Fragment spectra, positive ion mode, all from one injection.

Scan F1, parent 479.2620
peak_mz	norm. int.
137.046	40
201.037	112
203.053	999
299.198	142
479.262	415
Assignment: Ion C24H40NaO8+, likely [M+Na]+ of C24H40O8; structure open. tR 619 s.
Peak assignments: 479.262 = C24H40NaO8+ precursor; 299.198 = C18H28NaO2+ (C6H12O6 lost); 203.053 = C6H12NaO6+; 201.037 = C6H10NaO6+

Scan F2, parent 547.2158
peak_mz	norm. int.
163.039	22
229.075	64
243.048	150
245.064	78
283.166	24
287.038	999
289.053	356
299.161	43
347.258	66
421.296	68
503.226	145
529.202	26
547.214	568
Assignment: Ion C26H36NaO11+, likely [M+Na]+ of C26H36O11; structure open. tR 618 s.
Peak assignments: 547.214 = C26H36NaO11+ precursor; 503.226 = C25H36NaO9+ (CO2 lost); 347.258 = C22H35O3+ (C4HNaO8 lost); 299.161 = C17H24NaO3+; 289.053 = C9H14NaO9+; 287.038 = C9H12NaO9+; 245.064 = C8H14NaO7+; 243.048 = C8H12NaO7+

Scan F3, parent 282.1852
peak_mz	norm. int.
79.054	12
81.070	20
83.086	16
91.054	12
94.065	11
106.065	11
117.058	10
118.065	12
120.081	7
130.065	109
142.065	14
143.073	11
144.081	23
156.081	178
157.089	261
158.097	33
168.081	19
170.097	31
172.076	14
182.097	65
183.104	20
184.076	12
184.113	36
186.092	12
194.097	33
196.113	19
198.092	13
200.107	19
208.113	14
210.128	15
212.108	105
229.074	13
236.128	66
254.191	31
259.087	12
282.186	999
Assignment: Composition C19H24NO+; not identified further. tR 616 s.
Peak assignments: 282.186 = C19H24NO+ precursor; 254.191 = C18H24N+ (CO lost); 212.108 = C14H14NO+ (C5H10 lost); 210.128 = C15H16N+ (C4H8O lost); 208.113 = C15H14N+ (C4H10O lost); 200.107 = C13H14NO+ (C6H10 lost); 198.092 = C13H12NO+ (C6H12 lost); 196.113 = C14H14N+ (C5H10O lost); 194.097 = C14H12N+ (C5H12O lost); 186.092 = C12H12NO+ (C7H12 lost); 184.113 = C13H14N+ (C6H10O lost); 184.076 = C12H10NO+ (C7H14 lost); 182.097 = C13H12N+ (C6H12O lost); 172.076 = C11H10NO+ (C8H14 lost); 170.097 = C12H12N+ (C7H12O lost); 168.081 = C12H10N+ (C7H14O lost); 158.097 = C11H12N+ (C8H12O lost); 157.089 = C11H11N+•; 156.081 = C11H10N+ (C8H14O lost); 144.081 = C10H10N+ (C9H14O lost); 142.065 = C10H8N+ (C9H16O lost); 130.065 = C9H8N+ (C10H16O lost); 118.065 = C8H8N+ (C11H16O lost); 106.065 = C7H8N+ (C12H16O lost); 94.065 = C6H8N+ (C13H16O lost); 91.054 = C7H7+ (C12H17NO lost); 83.086 = C6H11+ (C13H13NO lost); 81.070 = C6H9+; 79.054 = C6H7+

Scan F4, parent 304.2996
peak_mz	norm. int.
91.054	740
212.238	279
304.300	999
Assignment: Composition C21H38N+; not identified further. tR 616 s.
Peak assignments: 304.300 = C21H38N+ precursor; 212.238 = C14H30N+ (C7H8 lost); 91.054 = C7H7+

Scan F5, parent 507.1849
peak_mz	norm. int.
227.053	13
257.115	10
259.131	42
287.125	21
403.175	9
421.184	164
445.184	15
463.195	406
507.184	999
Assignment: Ion C23H32NaO11+, likely [M+Na]+ of C23H32O11; structure open. tR 618 s.
Peak assignments: 507.184 = C23H32NaO11+ precursor; 463.195 = C22H32NaO9+ (CO2 lost); 421.184 = C20H30NaO8+ (C3H2O3 lost); 287.125 = C15H20NaO4+; 259.131 = C14H20NaO3+

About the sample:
Sample origin: Solanum lycopersicum
MS platform: Q Exactive
Preparation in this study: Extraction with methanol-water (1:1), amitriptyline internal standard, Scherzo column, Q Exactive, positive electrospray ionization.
Material: Seed
Extract: methanol-water (1:1)
Method: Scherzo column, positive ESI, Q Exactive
Dataset: Tomato Endophyte Positive Mode
Repository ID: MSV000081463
